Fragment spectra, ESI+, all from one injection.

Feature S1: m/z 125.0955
83.048	32	C5H7O+ (loss of C3H6)
84.048	9
107.084	61	C8H11+ (loss of H2O)
122.064	5
125.095	100	C8H13O+ precursor
Assignment: Ion C8H13O+, likely [M+H]+ of C8H12O; structure open. Retention time: 143 s.

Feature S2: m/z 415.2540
89.059	73	C4H9O2+ (piece *CCOCCO)
131.070	4	C6H11O3+
133.085	88	C6H13O3+ (piece *CCOCCOCCO)
134.088	6
177.112	54	C8H17O4+ (piece *CCOCCOCCOCCO)
221.138	20	C10H21O5+ (piece *CCOCCOCCOCCOCCO)
239.148	4	C10H23O6+ (piece *OCCOCCOCCOCCOCCO)
265.164	6	C12H25O6+ (piece *CCOCCOCCOCCOCCOCCO)
283.175	4	C12H27O7+ (piece *OCCOCCOCCOCCOCCOCCO)
327.199	7
371.227	7	C16H35O9+ (loss of C2H4O)
415.253	100	C18H39O10+ precursor
Assignment: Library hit: Nonaethylene glycol; C18H38O10; [M+H]+; OCCOCCOCCOCCOCCOCCOCCOCCOCCO. A positional isomer or stereoisomer could give the same spectrum. Retention time: 146 s.

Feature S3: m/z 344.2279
89.059	40	C4H9O2+ (piece *CCOCCO)
105.034	17	C7H5O+
133.085	48	C6H13O3+ (piece *CCOCCOCCO)
163.075	46	C10H11O2+ (loss of C4H23NO6)
177.110	15
221.132	4
327.148	4
327.200	100	C14H31O8+ (loss of NH3)
328.205	19
344.228	6	C14H34NO8+ precursor
Assignment: [M+NH4]+ of C14H30O8: heptaethylene glycol, OCCOCCOCCOCCOCCOCCOCCO. Retention time: 128 s.
Possible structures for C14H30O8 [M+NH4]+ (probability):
  91% heptaethylene glycol, OCCOCCOCCOCCOCCOCCOCCO
  9% something else

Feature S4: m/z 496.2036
85.028	7	C4H5O2+
125.057	5
127.038	8
130.014	5
153.048	9
154.060	16
168.123	7
170.058	9
185.080	100	C9H13O4+
186.083	7
197.079	8
251.138	8
265.032	5
269.077	6
285.066	7
337.107	12
341.001	5
347.131	7
358.103	10
365.143	7	C15H25O10+ (loss of C5H9NO3)
406.080	5
475.107	9
Assignment: Ion C20H34NO13+, likely [M+NH4]+ of C20H30O13; structure open. Retention time: 119 s.

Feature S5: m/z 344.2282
89.059	38	C4H9O2+ (piece *CCOCCO)
105.033	10	C7H5O+
133.086	27	C6H13O3+ (piece *CCOCCOCCO)
163.075	39	C10H11O2+ (loss of C4H23NO6)
177.112	15	C8H17O4+ (piece *CCOCCOCCOCCO)
221.139	6
327.201	100	C14H31O8+ (loss of NH3)
328.203	17
344.228	6	C14H34NO8+ precursor
Assignment: [M+NH4]+ of C14H30O8: heptaethylene glycol, OCCOCCOCCOCCOCCOCCOCCO. Retention time: 127 s.
Possible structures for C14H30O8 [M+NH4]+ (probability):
  92% heptaethylene glycol, OCCOCCOCCOCCOCCOCCOCCO
  8% something else

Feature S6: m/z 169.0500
81.069	2	C6H9+ (loss of C2O4)
83.049	4	C5H7O+ (loss of C3H2O3)
84.959	2
93.032	6
107.085	2
109.029	5	C6H5O2+ (loss of C2H4O2)
109.066	5
111.007	8	C5H3O3+ (loss of C3H6O)
111.043	2	C6H7O2+ (loss of C2H2O2)
113.055	3
124.017	5
126.030	12	C6H6O3+•
133.075	2
139.102	2
140.036	3
141.054	39	C7H9O3+ (loss of CO)
144.044	2
151.075	5
151.103	2
169.049	100	C8H9O4+ precursor
Assignment: Ion C8H9O4+, likely [M+H]+ of C8H8O4; structure open. Retention time: 107 s.
Possible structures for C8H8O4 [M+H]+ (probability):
  13% 2,6-Dimethoxyquinone, COC1=CC(=O)C=C(OC)C1=O
  7% Citreopyrone C, COc1cc(=O)oc(C=O)c1C
  5% (2-hydroxy-4-methoxyphenyl) formate, COc1ccc(OC=O)c(O)c1
  75% something else

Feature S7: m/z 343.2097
105.034	8	C7H5O+
163.075	18	C10H11O2+ (loss of C6H21NaO4)
183.098	100	C8H16NaO3+ (loss of C8H16O3)
184.103	11
Assignment: The ion is C16H32NaO6+. Retention time: 60 s.

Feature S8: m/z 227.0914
106.039	8
123.046	9
139.078	4
140.048	27	C7H8O3+•
149.057	18
155.070	62	C8H11O3+ (loss of C3H4O2)
156.080	6
173.081	14	C8H13O4+ (loss of C3H2O)
181.049	100	C9H9O4+ (loss of C2H6O)
181.081	5
182.052	11
191.143	6
195.096	5
209.083	11
210.085	8
227.092	89	C11H15O5+ precursor
Assignment: Ion C11H15O5+, likely [M+H]+ of C11H14O5; structure open. Retention time: 132 s.
Possible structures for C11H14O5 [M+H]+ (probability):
  33% COc1cc(C(=O)CCO)cc(OC)c1O
  15% 3-hydroxy-1-(2-hydroxy-4,5-dimethoxyphenyl)propan-1-one, COc1cc(O)c(C(=O)CCO)cc1OC
  6% 3-hydroxy-1-(3-hydroxy-4,5-dimethoxyphenyl)propan-1-one, COc1cc(C(=O)CCO)cc(O)c1OC
  3% 3-hydroxy-1-(2-hydroxy-4,6-dimethoxyphenyl)propan-1-one, COc1cc(O)c(C(=O)CCO)c(OC)c1
  43% something else

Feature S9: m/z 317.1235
105.032	9	C7H5O+
149.060	100	C9H9O2+ (loss of C5H12O6)
150.063	12
167.068	5
182.059	5
194.057	10
197.080	21	C10H13O4+ (loss of C4H8O4)
209.079	17
227.090	9	C11H15O5+ (loss of C3H6O3)
251.092	6	C13H15O5+ (loss of CH6O3)
263.090	5	C14H15O5+ (loss of 3 H2O)
281.100	14	C14H17O6+ (loss of 2 H2O)
Assignment: The ion is C14H21O8+. May be an in-source fragment. Retention time: 124 s.

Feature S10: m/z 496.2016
133.049	5	C5H9O4+
153.055	12	C8H9O3+
154.058	8
185.081	100	C9H13O4+
186.083	13
251.060	5
268.074	5
285.164	4
337.105	9
347.135	17	C18H21NO6+•
349.134	5	C11H25O12+ (loss of C9H9NO)
358.128	4
416.125	11
432.131	4
471.121	5
Assignment: Ion C20H34NO13+, likely [M+NH4]+ of C20H30O13; structure open. Retention time: 118 s.

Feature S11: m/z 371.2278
89.059	83	C4H9O2+
107.065	5
131.070	7	C6H11O3+
133.086	70	C6H13O3+
134.089	6
177.112	41	C8H17O4+ (loss of C8H18O5)
221.139	8
239.153	6
265.164	6	C12H25O6+ (loss of C4H10O3)
266.174	5
283.176	16	C12H27O7+ (loss of C4H8O2)
315.198	3
327.200	10	C14H31O8+ (loss of C2H4O)
353.222	4
369.253	4
371.227	100	C16H35O9+ precursor
Assignment: The ion is C16H35O9+. Retention time: 139 s.

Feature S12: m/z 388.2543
89.059	27	C4H9O2+ (piece *CCOCCO)
133.085	37	C6H13O3+ (piece *CCOCCOCCO)
177.112	19	C8H17O4+ (piece *CCOCCOCCOCCO)
221.139	4
327.202	5	C14H31O8+ (piece *OCCOCCOCCOCCOCCOCCOCCO)
371.228	100	C16H35O9+ (loss of NH3)
372.233	18
388.257	17	C16H38NO9+ precursor
Assignment: [M+NH4]+ of C16H34O9: Octaethylene glycol, OCCOCCOCCOCCOCCOCCOCCOCCO. Class: Organooxygen compounds. Retention time: 137 s.
Possible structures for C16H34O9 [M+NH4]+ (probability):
  90% Octaethylene glycol, OCCOCCOCCOCCOCCOCCOCCOCCO
  10% something else

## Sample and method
Sample origin: Homo sapiens
Mass spectrometer: maXis
Material: feces
Data set: Danone fermentation study
Keywords: fecal, fermentation, fermented foods
Repository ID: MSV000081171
